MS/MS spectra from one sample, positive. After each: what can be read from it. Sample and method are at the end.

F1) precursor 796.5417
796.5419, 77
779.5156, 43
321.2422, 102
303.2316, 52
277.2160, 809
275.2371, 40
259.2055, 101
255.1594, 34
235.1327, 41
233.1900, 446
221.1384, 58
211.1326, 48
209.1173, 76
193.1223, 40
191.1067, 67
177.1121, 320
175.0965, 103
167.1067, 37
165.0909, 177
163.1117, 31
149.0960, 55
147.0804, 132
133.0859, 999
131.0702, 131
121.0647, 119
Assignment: Likely formula C40H74O14 ([M+NH4]+, ion C40H78NO14+). Observed at 329 s.
Possible structures for C40H74O14 [M+NH4]+ (probability): Triton X-100.13, CC(C)(C)CC(C)(C)c1ccc(OCCOCCOCCOCCOCCOCCOCCOCCOCCOCCOCCOCCOCCO)cc1 (0.46); CCCCCCCCc1ccc(OCCOCCOCCOCCOCCOCCOCCOCCOCCOCCOCCOCCOCCO)cc1 (0.13); none of these (0.41)
Peak formulas, by exact mass: m/z 796.5419 precursor; m/z 779.5156 C40H75O14+ loss of NH3; m/z 321.2422 C20H33O3+; m/z 303.2316 C20H31O2+; m/z 277.2160 C18H29O2+; m/z 259.2055 C18H27O+; m/z 235.1327 C14H19O3+; m/z 233.1900 C16H25O+; m/z 221.1384 C10H21O5+; m/z 211.1326 C12H19O3+; m/z 209.1173 C12H17O3+; m/z 191.1067 C12H15O2+; m/z 177.1121 C8H17O4+; m/z 175.0965 C8H15O4+; m/z 165.0909 C10H13O2+; m/z 149.0960 C10H13O+; m/z 147.0804 C10H11O+; m/z 133.0859 C6H13O3+; m/z 131.0702 C6H11O3+; m/z 121.0647 C8H9O+

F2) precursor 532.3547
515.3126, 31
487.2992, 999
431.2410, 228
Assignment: Unassigned. Observed at 336 s.

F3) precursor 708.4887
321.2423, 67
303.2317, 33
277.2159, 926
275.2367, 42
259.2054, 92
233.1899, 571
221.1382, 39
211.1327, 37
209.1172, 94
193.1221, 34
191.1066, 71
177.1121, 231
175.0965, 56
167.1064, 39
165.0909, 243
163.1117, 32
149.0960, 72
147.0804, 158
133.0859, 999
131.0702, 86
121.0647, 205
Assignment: Likely formula C36H66O12 ([M+NH4]+, ion C36H70NO12+). Observed at 337 s.
Possible structures for C36H66O12 [M+NH4]+ (probability): Octoxynol-11, CC(C)(C)CC(C)(C)c1ccc(OCCOCCOCCOCCOCCOCCOCCOCCOCCOCCOCCO)cc1 (0.44); CCCCCCCCc1ccc(OCCOCCOCCOCCOCCOCCOCCOCCOCCOCCOCCO)cc1 (0.20); none of these (0.36)
Peak formulas, by exact mass: m/z 321.2423 C20H33O3+; m/z 277.2159 C18H29O2+; m/z 275.2367 C19H31O+; m/z 259.2054 C18H27O+; m/z 233.1899 C16H25O+; m/z 209.1172 C12H17O3+; m/z 191.1066 C12H15O2+; m/z 177.1121 C8H17O4+; m/z 175.0965 C8H15O4+; m/z 165.0909 C10H13O2+; m/z 149.0960 C10H13O+; m/z 147.0804 C10H11O+; m/z 133.0859 C6H13O3+; m/z 131.0702 C6H11O3+; m/z 121.0647 C8H9O+

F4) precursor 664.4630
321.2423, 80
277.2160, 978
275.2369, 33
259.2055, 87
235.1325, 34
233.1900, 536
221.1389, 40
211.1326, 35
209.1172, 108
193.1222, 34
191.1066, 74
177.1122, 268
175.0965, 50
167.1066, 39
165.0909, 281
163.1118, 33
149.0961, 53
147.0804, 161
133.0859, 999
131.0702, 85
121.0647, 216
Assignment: Likely formula C34H62O11 ([M+NH4]+, ion C34H66NO11+). Observed at 343 s.
Possible structures for C34H62O11 [M+NH4]+ (probability): Oxtoxynol-10, CC(C)(C)CC(C)(C)c1ccc(OCCOCCOCCOCCOCCOCCOCCOCCOCCOCCO)cc1 (0.47); CCCCCCCCc1ccc(OCCOCCOCCOCCOCCOCCOCCOCCOCCOCCO)cc1 (0.09); CCCCCC(C)(C)c1ccc(OCCOCCOCCOCCOCCOCCOCCOCCOCCOCCO)cc1 (0.03); none of these (0.41)
Peak formulas, by exact mass: m/z 321.2423 C20H33O3+; m/z 277.2160 C18H29O2+; m/z 259.2055 C18H27O+; m/z 233.1900 C16H25O+; m/z 221.1389 C10H21O5+; m/z 209.1172 C12H17O3+; m/z 191.1066 C12H15O2+; m/z 177.1122 C8H17O4+; m/z 175.0965 C8H15O4+; m/z 165.0909 C10H13O2+; m/z 149.0961 C10H13O+; m/z 147.0804 C10H11O+; m/z 133.0859 C6H13O3+; m/z 131.0702 C6H11O3+; m/z 121.0647 C8H9O+

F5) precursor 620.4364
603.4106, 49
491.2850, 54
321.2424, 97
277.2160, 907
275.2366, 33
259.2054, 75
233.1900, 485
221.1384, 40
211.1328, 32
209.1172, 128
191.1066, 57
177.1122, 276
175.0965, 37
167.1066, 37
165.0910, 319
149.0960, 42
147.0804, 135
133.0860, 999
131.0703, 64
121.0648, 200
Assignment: Likely formula C32H58O10 ([M+NH4]+, ion C32H62NO10+). Observed at 348 s.
Possible structures for C32H58O10 [M+NH4]+ (probability): Igepal CA, CC(C)(C)CC(C)(C)c1ccc(OCCOCCOCCOCCOCCOCCOCCOCCOCCO)cc1 (0.44); CCCCCCCCc1ccc(OCCOCCOCCOCCOCCOCCOCCOCCOCCO)cc1 (0.14); none of these (0.42)
Peak formulas, by exact mass: m/z 603.4106 C32H59O10+ loss of NH3; m/z 491.2850 C24H43O10+ loss of C8H19N; m/z 321.2424 C20H33O3+; m/z 277.2160 C18H29O2+; m/z 259.2054 C18H27O+; m/z 233.1900 C16H25O+; m/z 221.1384 C10H21O5+; m/z 209.1172 C12H17O3+; m/z 191.1066 C12H15O2+; m/z 177.1122 C8H17O4+; m/z 165.0910 C10H13O2+; m/z 149.0960 C10H13O+; m/z 147.0804 C10H11O+; m/z 133.0860 C6H13O3+; m/z 131.0703 C6H11O3+; m/z 121.0648 C8H9O+

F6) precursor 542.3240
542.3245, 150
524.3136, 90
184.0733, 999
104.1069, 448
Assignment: Level 3: LPC 20:5 | C28H48NO7P | [M+H]+. Observed at 359 s.
Peak formulas, by exact mass: m/z 542.3245 precursor; m/z 524.3136 C28H47NO6P+ loss of H2O; m/z 184.0733 C5H15NO4P+; m/z 104.1069 C5H14NO+

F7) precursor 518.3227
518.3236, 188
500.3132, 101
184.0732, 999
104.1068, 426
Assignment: [M+H]+ of LPC 18:3, C26H48NO7P (rule-based lipid annotation). Observed at 369 s.
Peak formulas, by exact mass: m/z 518.3236 precursor; m/z 500.3132 C26H47NO6P+ loss of H2O; m/z 184.0732 C5H15NO4P+; m/z 104.1068 C5H14NO+

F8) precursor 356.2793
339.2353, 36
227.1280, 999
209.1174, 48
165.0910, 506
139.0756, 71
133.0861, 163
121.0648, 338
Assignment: Ion formula C20H38NO4+; adduct and structure open. Observed at 386 s.
Peak formulas, by exact mass: m/z 227.1280 C12H19O4+ loss of C8H19N; m/z 165.0910 C10H13O2+ loss of C10H25NO2; m/z 139.0756 C8H11O2+; m/z 121.0648 C8H9O+

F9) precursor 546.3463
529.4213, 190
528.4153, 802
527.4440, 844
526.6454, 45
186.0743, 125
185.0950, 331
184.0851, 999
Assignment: Unknown. Observed at 395 s.

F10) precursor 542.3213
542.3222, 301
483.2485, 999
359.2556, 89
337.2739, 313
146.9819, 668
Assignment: Likely formula C26H50NO7P ([M+Na]+, ion C26H50NNaO7P+). Class: Glycerophospholipids. Observed at 397 s.
Peak formulas, by exact mass: m/z 542.3222 precursor; m/z 483.2485 C23H41NaO7P+ loss of C3H9N; m/z 359.2556 C21H36NaO3+ loss of C5H14NO4P; m/z 337.2739 C21H37O3+; m/z 146.9819 C2H5NaO4P+

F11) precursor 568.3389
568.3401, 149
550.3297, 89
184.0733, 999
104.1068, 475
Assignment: lysophosphatidylcholine; LPC 22:6; C30H50NO7P; [M+H]+. Observed at 399 s.
Peak formulas, by exact mass: m/z 568.3401 precursor; m/z 550.3297 C30H49NO6P+ loss of H2O; m/z 184.0733 C5H15NO4P+; m/z 104.1068 C5H14NO+

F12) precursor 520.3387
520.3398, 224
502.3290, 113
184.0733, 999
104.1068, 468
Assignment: [M+H]+ of LPC 18:2, C26H50NO7P (rule-based lipid annotation). Observed at 415 s.
Peak formulas, by exact mass: m/z 520.3398 precursor; m/z 502.3290 C26H49NO6P+ loss of H2O; m/z 184.0733 C5H15NO4P+; m/z 104.1068 C5H14NO+

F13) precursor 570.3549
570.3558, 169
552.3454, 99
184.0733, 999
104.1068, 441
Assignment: Lipid: LPC 22:5 (C30H52NO7P, [M+H]+). Observed at 416 s.
Peak formulas, by exact mass: m/z 570.3558 precursor; m/z 552.3454 C30H51NO6P+ loss of H2O; m/z 184.0733 C5H15NO4P+; m/z 104.1068 C5H14NO+

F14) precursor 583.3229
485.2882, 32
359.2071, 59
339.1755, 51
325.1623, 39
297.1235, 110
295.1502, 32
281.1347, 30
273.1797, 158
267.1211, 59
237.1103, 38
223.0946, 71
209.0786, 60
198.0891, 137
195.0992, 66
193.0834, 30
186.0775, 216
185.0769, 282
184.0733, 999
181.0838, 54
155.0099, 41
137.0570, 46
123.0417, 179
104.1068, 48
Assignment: No confident match or formula. Observed at 447 s.

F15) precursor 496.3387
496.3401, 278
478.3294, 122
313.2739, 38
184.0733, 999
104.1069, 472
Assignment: LPC 16:0, C24H50NO7P, [M+H]+; lysophosphatidylcholine by its class-specific fragments. Observed at 452 s.
Peak formulas, by exact mass: m/z 496.3401 precursor; m/z 478.3294 C24H49NO6P+ loss of H2O; m/z 184.0733 C5H15NO4P+; m/z 104.1069 C5H14NO+

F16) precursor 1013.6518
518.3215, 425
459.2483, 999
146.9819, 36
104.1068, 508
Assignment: Ion formula C48H100N2NaO14P2+; adduct and structure open. Observed at 455 s.
Peak formulas, by exact mass: m/z 518.3215 C24H50NNaO7P+; m/z 104.1068 C5H14NO+

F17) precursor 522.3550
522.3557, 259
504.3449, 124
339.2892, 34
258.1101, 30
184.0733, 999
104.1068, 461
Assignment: Lipid: LPC 18:1 (C26H52NO7P, [M+H]+). Observed at 462 s.
Peak formulas, by exact mass: m/z 522.3557 precursor; m/z 504.3449 C26H51NO6P+ loss of H2O; m/z 184.0733 C5H15NO4P+; m/z 104.1068 C5H14NO+

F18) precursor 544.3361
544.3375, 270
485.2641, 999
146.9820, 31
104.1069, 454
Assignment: Likely formula C26H52NO7P ([M+Na]+, ion C26H52NNaO7P+). Class: Glycerophospholipids. Observed at 465 s.
Peak formulas, by exact mass: m/z 544.3375 precursor; m/z 485.2641 C23H43NaO7P+ loss of C3H9N; m/z 104.1069 C5H14NO+

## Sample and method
Source: Homo sapiens
Instrument: LTQ Velos ETD
Method: LC-MS/MS lipidomics positive mode
Material: blood plasma
Clinical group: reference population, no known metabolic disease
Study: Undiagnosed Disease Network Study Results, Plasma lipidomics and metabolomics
